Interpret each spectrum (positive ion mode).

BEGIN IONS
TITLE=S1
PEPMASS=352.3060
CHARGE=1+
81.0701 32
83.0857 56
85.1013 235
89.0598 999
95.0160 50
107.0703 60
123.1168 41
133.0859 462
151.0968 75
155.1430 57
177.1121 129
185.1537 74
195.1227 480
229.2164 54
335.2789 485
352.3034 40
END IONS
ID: Likely formula C18H38O5 ([M+NH4]+, ion C18H42NO5+). Class: Organooxygen compounds. Retention time: 6.0 min.
Structure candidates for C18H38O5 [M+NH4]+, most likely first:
  2-[2-[2-(2-decoxyethoxy)ethoxy]ethoxy]ethanol, CCCCCCCCCCOCCOCCOCCOCCO: 37%
  2-[2-[2-[2-(8-methylnonoxy)ethoxy]ethoxy]ethoxy]ethanol, CC(C)CCCCCCCOCCOCCOCCOCCO: 5%
  something else: 58%
Fragment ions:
  83.0857 = C6H11+
  85.1013 = C6H13+
  107.0703 = C4H11O3+
  123.1168 = C9H15+
  151.0968 = C6H15O4+
  155.1430 = C10H19O+
  185.1537 = C11H21O2+
  195.1227 = C8H19O5+
  335.2789 = C18H39O5+
  352.3034 = C18H42NO5+ precursor

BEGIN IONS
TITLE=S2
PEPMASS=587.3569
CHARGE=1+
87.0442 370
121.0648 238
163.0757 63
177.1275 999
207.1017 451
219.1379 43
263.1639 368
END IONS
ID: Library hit: O=C(CCc1cc(C)c(O)c(C(C)(C)C)c1)OCCOCCOCCOC(=O)CCc1cc(C)c(O)c(C(C)(C)C)c1; C34H50O8; [M+H]+. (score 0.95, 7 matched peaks). Retention time: 6.0 min.
Fragment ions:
  87.0442 = C4H7O2+
  121.0648 = C8H9O+
  163.0757 = C10H11O2+
  177.1275 = C12H17O+ (piece *Cc1cc(C)c(O)c(C(C)(C)C)c1)
  207.1017 = C12H15O3+
  219.1379 = C14H19O2+ (piece *C(=O)CCc1cc(C)c(O)c(C(C)(C)C)c1)
  263.1639 = C16H23O3+ (piece *CCOC(=O)CCc1cc(C)c(O)c(C(C)(C)C)c1)

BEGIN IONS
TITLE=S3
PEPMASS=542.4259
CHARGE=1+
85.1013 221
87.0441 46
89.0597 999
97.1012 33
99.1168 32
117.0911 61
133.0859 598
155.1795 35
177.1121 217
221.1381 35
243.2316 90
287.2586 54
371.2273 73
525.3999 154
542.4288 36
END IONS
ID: Level 3: related to the [M+NH4]+ ion of Polidocanol, CCCCCCCCCCCCOCCOCCOCCOCCOCCOCCOCCOCCOCCO, with -C3H6O (-58.0419 Da). Formula C27H56O9, [M+NH4]+. The scaffold is a hypothesis. Retention time: 6.1 min.
Fragment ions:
  85.1013 = C6H13+
  87.0441 = C4H7O2+
  89.0597 = C4H9O2+
  97.1012 = C7H13+
  99.1168 = C7H15+
  117.0911 = C6H13O2+
  133.0859 = C6H13O3+
  155.1795 = C11H23+
  177.1121 = C8H17O4+
  221.1381 = C10H21O5+
  243.2316 = C15H31O2+
  371.2273 = C16H35O9+
  525.3999 = C27H57O9+
  542.4288 = C27H60NO9+ precursor

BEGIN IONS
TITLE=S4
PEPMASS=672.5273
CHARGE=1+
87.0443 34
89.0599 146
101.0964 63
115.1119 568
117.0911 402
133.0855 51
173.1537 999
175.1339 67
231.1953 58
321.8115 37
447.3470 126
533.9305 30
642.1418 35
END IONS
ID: Likely formula C34H70O11 ([M+NH4]+, ion C34H74NO11+). Class: Organooxygen compounds. Retention time: 6.3 min.
Structure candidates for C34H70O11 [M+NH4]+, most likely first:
  CCCCOC(C)COC(C)COC(C)COC(C)COC(C)COC(C)COC(C)COC(C)COC(C)COC(C)CO: 15%
  CCCCOCC(C)OCC(C)OCC(C)OCC(C)OCC(C)OCC(C)OCC(C)OCC(C)OCC(C)OCC(C)O (in silico): 12%
  something else: 73%
Fragment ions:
  89.0599 = C4H9O2+
  101.0964 = C6H13O+
  115.1119 = C7H15O+
  117.0911 = C6H13O2+
  133.0855 = C6H13O3+
  173.1537 = C10H21O2+
  175.1339 = C9H19O3+
  231.1953 = C13H27O3+

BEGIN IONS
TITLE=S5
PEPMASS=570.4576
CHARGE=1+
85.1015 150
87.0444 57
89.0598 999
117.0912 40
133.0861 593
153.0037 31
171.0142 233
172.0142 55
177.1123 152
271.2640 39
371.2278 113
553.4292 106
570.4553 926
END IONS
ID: Likely formula C29H60O9 ([M+NH4]+, ion C29H64NO9+). Class: Organooxygen compounds. Retention time: 6.4 min.
Structure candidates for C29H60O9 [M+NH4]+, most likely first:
  CCCCCCCCCCCCCOCCOCCOCCOCCOCCOCCOCCOCCO: 30%
  CC(C)CCCCCCCCCCOCCOCCOCCOCCOCCOCCOCCOCCO: 7%
  something else: 63%
Fragment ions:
  85.1015 = C6H13+
  87.0444 = C4H7O2+
  89.0598 = C4H9O2+
  133.0861 = C6H13O3+
  171.0142 = C3H7O8+
  177.1123 = C8H17O4+
  371.2278 = C16H35O9+
  553.4292 = C29H61O9+
  570.4553 = C29H64NO9+ precursor

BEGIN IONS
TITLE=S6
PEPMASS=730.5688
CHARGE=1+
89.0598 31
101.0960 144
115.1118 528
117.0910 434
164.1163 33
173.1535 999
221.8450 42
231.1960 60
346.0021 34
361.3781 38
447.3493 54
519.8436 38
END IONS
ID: Likely formula C37H76O12 ([M+NH4]+, ion C37H80NO12+). Class: Organooxygen compounds. Retention time: 6.5 min.
Structure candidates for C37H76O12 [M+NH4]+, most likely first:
  CCCCOCC(C)OCC(C)OCC(C)OCC(C)OCC(C)OCC(C)OCC(C)OCC(C)OCC(C)OCC(C)OCC(C)O: 38%
  CCCCOC(C)COC(C)COC(C)COC(C)COC(C)COC(C)COC(C)COC(C)COC(C)COC(C)COC(C)CO: 13%
  CCCCOCCCOCCCOCCCOCCCOCCCOCCCOCCCOCCCOCCCOCCCOCCCO: 3%
  something else: 46%
Fragment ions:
  101.0960 = C6H13O+
  115.1118 = C7H15O+
  117.0910 = C6H13O2+
  173.1535 = C10H21O2+
  231.1960 = C13H27O3+

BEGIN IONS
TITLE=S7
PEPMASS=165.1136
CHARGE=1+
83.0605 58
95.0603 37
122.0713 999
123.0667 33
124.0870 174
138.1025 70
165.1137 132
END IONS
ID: The ion is C8H13N4+. Retention time: 7.1 min.
Fragment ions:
  83.0605 = C4H7N2+
  122.0713 = C6H8N3+
  124.0870 = C6H10N3+
  138.1025 = C7H12N3+
  165.1137 = C8H13N4+ precursor

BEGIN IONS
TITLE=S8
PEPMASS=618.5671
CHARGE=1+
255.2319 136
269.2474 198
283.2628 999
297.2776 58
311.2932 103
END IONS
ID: Best ion formula, uncertain: C36H76NO6+. Retention time: 7.3 min.
Structure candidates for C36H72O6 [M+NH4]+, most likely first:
  2-[2-[2-(2-dodecoxyethoxy)ethoxy]ethoxy]ethyl hexadecanoate, CCCCCCCCCCCCCCCC(=O)OCCOCCOCCOCCOCCCCCCCCCCCC: 10%
  CCCCCCCCCCCCCCCCCCCCCCCCCCCC(=O)OCCOCCOCCOCCO (in silico): 9%
  2-(hydroxymethyl)-6-triacontan-2-yloxyoxane-3,4,5-triol, CCCCCCCCCCCCCCCCCCCCCCCCCCCCC(C)OC1OC(CO)C(O)C(O)C1O: 3%
  something else: 78%
Fragment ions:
  255.2319 = C16H31O2+
  269.2474 = C17H33O2+
  283.2628 = C18H35O2+
  297.2776 = C19H37O2+
  311.2932 = C20H39O2+

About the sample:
MS platform: Q Exactive
Sample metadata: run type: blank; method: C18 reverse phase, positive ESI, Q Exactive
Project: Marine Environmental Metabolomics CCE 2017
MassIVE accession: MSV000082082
